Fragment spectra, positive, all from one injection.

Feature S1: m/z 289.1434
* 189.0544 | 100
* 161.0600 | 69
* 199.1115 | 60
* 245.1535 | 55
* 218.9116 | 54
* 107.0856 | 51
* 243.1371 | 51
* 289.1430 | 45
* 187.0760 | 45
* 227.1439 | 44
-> Ion formula C17H21O4+; adduct and structure open. (p = 0.94). Observed at 4.1 min.
Assigned peaks: 289.1430 = C17H21O4+ precursor; 245.1535 = C16H21O2+ loss of CO2; 243.1371 = C16H19O2+ loss of CH2O2; 227.1439 = C16H19O+ loss of CH2O3; 199.1115 = C14H15O+ loss of C3H6O3; 189.0544 = C11H9O3+; 187.0760 = C12H11O2+; 161.0600 = C10H9O2+; 107.0856 = C8H11+

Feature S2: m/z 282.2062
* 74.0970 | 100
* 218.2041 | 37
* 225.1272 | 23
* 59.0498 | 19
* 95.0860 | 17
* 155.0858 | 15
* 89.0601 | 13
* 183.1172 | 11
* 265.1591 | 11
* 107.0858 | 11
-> Ion formula C16H28NO3+; adduct and structure open. (p = 0.98). Observed at 3.8 min.
Assigned peaks: 183.1172 = C14H15+ loss of C2H13NO3; 155.0858 = C12H11+; 107.0858 = C8H11+; 95.0860 = C7H11+; 59.0498 = C3H7O+

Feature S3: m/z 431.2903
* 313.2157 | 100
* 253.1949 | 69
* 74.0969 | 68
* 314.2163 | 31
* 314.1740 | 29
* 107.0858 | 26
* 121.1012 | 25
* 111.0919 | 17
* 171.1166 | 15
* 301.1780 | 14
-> Ion formula C25H39N2O4+; adduct and structure open. Another ion of the same compound would help confirm this. (p = 0.95). Observed at 4.0 min.
Assigned peaks: 313.2157 = C21H29O2+; 253.1949 = C19H25+; 111.0919 = C6H11N2+; 107.0858 = C8H11+; 74.0969 = C4H12N+

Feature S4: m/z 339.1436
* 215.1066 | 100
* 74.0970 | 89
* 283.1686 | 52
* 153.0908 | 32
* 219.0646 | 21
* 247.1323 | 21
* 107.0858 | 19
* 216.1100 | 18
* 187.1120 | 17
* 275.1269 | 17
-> C17H23O7+; most likely C17H22O7 as [M+H]+. No structure assigned. (p = 0.90). Observed at 4.2 min.
Assigned peaks: 247.1323 = C15H19O3+ loss of C2H4O4; 219.0646 = C12H11O4+; 215.1066 = C14H15O2+; 187.1120 = C13H15O+; 153.0908 = C9H13O2+; 107.0858 = C8H11+

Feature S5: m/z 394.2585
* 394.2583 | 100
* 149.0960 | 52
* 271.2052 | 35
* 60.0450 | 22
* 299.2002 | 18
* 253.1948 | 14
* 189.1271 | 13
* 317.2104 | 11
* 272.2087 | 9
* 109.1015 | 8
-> Ion formula C22H36NO5+; adduct and structure open. (p = 1.00). Observed at 3.8 min.
Assigned peaks: 394.2583 = C22H36NO5+ precursor; 317.2104 = C20H29O3+ loss of C2H7NO2; 299.2002 = C20H27O2+ loss of C2H9NO3; 271.2052 = C19H27O+; 253.1948 = C19H25+; 189.1271 = C13H17O+; 149.0960 = C10H13O+; 109.1015 = C8H13+; 60.0450 = C2H6NO+

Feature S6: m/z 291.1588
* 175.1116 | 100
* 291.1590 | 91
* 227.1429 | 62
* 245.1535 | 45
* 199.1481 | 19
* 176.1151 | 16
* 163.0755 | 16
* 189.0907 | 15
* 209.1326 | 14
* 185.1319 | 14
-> Ion formula C17H23O4+; adduct and structure open. (p = 1.00). Observed at 3.8 min.
Assigned peaks: 291.1590 = C17H23O4+ precursor; 245.1535 = C16H21O2+ loss of CH2O2; 227.1429 = C16H19O+ loss of CH2O2 + H2O; 209.1326 = C16H17+ loss of CH6O4; 199.1481 = C15H19+ loss of C2H4O4; 189.0907 = C12H13O2+; 185.1319 = C14H17+; 175.1116 = C12H15O+; 163.0755 = C10H11O2+

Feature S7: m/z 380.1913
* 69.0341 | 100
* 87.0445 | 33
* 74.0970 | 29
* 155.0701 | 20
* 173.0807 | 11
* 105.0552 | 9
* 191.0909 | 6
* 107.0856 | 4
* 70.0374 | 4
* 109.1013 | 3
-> Ion formula C16H30NO9+; adduct and structure open. (p = 1.00). Observed at 4.3 min.
Assigned peaks: 191.0909 = C8H15O5+; 173.0807 = C8H13O4+; 155.0701 = C8H11O3+; 107.0856 = C8H11+; 105.0552 = C4H9O3+; 87.0445 = C4H7O2+; 69.0341 = C4H5O+

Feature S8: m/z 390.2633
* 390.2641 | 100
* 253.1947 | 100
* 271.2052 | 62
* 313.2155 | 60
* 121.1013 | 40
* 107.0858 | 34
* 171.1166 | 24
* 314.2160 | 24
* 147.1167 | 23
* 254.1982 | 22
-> Ion formula C23H36NO4+; adduct and structure open. (p = 0.99). Observed at 4.2 min.
Assigned peaks: 390.2641 = C23H36NO4+ precursor; 313.2155 = C21H29O2+ loss of C2H7NO2; 271.2052 = C19H27O+; 253.1947 = C19H25+; 107.0858 = C8H11+

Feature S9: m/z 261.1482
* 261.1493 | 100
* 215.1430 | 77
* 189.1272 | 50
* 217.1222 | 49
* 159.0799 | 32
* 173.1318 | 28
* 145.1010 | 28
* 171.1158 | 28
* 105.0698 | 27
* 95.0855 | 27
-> Ion formula C16H21O3+; adduct and structure open. (p = 1.00). Observed at 4.2 min.
Assigned peaks: 261.1493 = C16H21O3+ precursor; 217.1222 = C14H17O2+ loss of C2H4O; 215.1430 = C15H19O+ loss of CH2O2; 189.1272 = C13H17O+ loss of C3H4O2; 159.0799 = C11H11O+; 105.0698 = C8H9+; 95.0855 = C7H11+

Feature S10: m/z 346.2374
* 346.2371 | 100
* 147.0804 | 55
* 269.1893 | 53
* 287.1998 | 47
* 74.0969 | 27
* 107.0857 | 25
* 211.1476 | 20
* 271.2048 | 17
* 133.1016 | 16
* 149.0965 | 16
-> Ion formula C21H32NO3+; adduct and structure open. (p = 0.99). Observed at 3.9 min.
Assigned peaks: 346.2371 = C21H32NO3+ precursor; 287.1998 = C19H27O2+ loss of C2H5NO; 271.2048 = C19H27O+ loss of C2H5NO2; 269.1893 = C19H25O+ loss of C2H7NO2; 211.1476 = C16H19+; 149.0965 = C10H13O+; 147.0804 = C10H11O+; 107.0857 = C8H11+; 74.0969 = C4H12N+

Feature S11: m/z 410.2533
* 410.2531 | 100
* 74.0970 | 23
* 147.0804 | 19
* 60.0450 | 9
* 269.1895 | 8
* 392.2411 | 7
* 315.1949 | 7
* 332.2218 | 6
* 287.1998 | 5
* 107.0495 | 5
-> Ion formula C22H36NO6+; adduct and structure open. (p = 0.99). Observed at 4.0 min.
Assigned peaks: 410.2531 = C22H36NO6+ precursor; 332.2218 = C20H30NO3+ loss of C2H6O3; 315.1949 = C20H27O3+ loss of C2H9NO3; 287.1998 = C19H27O2+; 269.1895 = C19H25O+; 147.0804 = C10H11O+; 107.0495 = C7H7O+; 74.0970 = C4H12N+; 60.0450 = C2H6NO+

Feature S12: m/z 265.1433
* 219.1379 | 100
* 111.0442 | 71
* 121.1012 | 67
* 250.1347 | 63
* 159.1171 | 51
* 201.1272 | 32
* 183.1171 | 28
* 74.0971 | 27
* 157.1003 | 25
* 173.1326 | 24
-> C15H21O4+; most likely C15H20O4 as [M+H]+. No structure assigned. (p = 0.98). Observed at 4.2 min.
Assigned peaks: 219.1379 = C14H19O2+ loss of CH2O2; 201.1272 = C14H17O+ loss of CH2O2 + H2O; 183.1171 = C14H15+ loss of CH6O4; 111.0442 = C6H7O2+

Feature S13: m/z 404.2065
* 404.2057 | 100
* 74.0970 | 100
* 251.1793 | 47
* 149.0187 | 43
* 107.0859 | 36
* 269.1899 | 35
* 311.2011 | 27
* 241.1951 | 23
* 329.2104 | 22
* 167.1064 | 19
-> Ion formula C22H30NO6+; adduct and structure open. Another ion of the same compound would help confirm this. (p = 0.94). Observed at 4.3 min.
Assigned peaks: 404.2057 = C22H30NO6+ precursor; 329.2104 = C21H29O3+ loss of CHNO3; 311.2011 = C21H27O2+ loss of CH3NO4; 269.1899 = C19H25O+; 251.1793 = C19H23+; 241.1951 = C18H25+; 167.1064 = C10H15O2+; 107.0859 = C8H11+; 74.0970 = C4H12N+

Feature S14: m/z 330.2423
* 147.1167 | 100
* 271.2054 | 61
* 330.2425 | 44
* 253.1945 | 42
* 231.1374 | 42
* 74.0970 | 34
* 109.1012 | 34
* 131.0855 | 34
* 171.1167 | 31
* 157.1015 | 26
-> Ion formula C21H32NO2+; adduct and structure open. (p = 0.96). Observed at 4.2 min.
Assigned peaks: 330.2425 = C21H32NO2+ precursor; 271.2054 = C19H27O+ loss of C2H5NO; 253.1945 = C19H25+ loss of C2H7NO2; 231.1374 = C15H19O2+ loss of C6H13N; 157.1015 = C12H13+; 109.1012 = C8H13+; 74.0970 = C4H12N+

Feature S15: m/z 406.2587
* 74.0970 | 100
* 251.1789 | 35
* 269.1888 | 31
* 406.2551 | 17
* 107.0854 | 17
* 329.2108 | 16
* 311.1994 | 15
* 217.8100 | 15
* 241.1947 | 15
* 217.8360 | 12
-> Ion formula C23H36NO5+; adduct and structure open. (p = 0.99). Observed at 4.3 min.
Assigned peaks: 406.2551 = C23H36NO5+ precursor; 329.2108 = C21H29O3+ loss of C2H7NO2; 241.1947 = C18H25+; 107.0854 = C8H11+

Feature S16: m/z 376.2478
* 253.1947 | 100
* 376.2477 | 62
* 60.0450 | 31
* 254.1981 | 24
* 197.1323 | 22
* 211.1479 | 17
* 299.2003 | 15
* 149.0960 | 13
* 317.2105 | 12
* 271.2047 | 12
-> Ion formula C22H34NO4+; adduct and structure open. (p = 1.00). Observed at 4.2 min.
Assigned peaks: 376.2477 = C22H34NO4+ precursor; 317.2105 = C20H29O3+ loss of C2H5NO; 299.2003 = C20H27O2+ loss of C2H7NO2; 253.1947 = C19H25+; 211.1479 = C16H19+; 197.1323 = C15H17+; 149.0960 = C10H13O+

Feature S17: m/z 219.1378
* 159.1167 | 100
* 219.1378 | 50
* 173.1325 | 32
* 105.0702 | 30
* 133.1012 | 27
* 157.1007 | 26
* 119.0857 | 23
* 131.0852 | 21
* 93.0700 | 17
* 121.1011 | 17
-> Ion formula C14H19O2+; adduct and structure open. (p = 1.00). Observed at 4.2 min.
Assigned peaks: 219.1378 = C14H19O2+ precursor; 157.1007 = C12H13+ loss of C2H6O2; 119.0857 = C9H11+; 105.0702 = C8H9+; 93.0700 = C7H9+

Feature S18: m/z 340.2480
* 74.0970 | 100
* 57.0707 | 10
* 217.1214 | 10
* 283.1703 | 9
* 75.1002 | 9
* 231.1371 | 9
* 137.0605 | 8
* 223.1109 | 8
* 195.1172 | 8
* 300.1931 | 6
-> Ion formula C19H34NO4+; adduct and structure open. (p = 0.98). Observed at 3.7 min.
Assigned peaks: 137.0605 = C8H9O2+; 74.0970 = C4H12N+; 57.0707 = C4H9+

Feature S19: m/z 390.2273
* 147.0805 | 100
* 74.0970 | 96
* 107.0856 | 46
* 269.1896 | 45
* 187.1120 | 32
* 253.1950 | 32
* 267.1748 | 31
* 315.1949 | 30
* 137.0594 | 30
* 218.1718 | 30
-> Ion formula C22H32NO5+; adduct and structure open. (p = 0.94). Observed at 4.3 min.
Assigned peaks: 315.1949 = C20H27O3+ loss of C2H5NO2; 269.1896 = C19H25O+; 267.1748 = C19H23O+; 253.1950 = C19H25+; 187.1120 = C13H15O+; 147.0805 = C10H11O+; 137.0594 = C8H9O2+; 107.0856 = C8H11+; 74.0970 = C4H12N+

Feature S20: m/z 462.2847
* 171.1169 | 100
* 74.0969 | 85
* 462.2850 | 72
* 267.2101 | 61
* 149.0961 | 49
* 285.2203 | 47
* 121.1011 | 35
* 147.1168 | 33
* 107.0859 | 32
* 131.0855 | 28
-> Ion formula C26H40NO6+; adduct and structure open. (p = 0.99). Observed at 4.2 min.
Assigned peaks: 462.2850 = C26H40NO6+ precursor; 267.2101 = C20H27+; 149.0961 = C10H13O+; 107.0859 = C8H11+

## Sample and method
Source given for the study: environmental samples
Instrument: Q Exactive HF
Preparation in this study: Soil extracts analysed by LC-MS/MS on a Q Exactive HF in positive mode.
Method: positive mode LC-MS/MS, Q Exactive HF
Setting: forest
Material: forest soil
Dataset: Tuebingen Forest Soil Meta-Metabolome
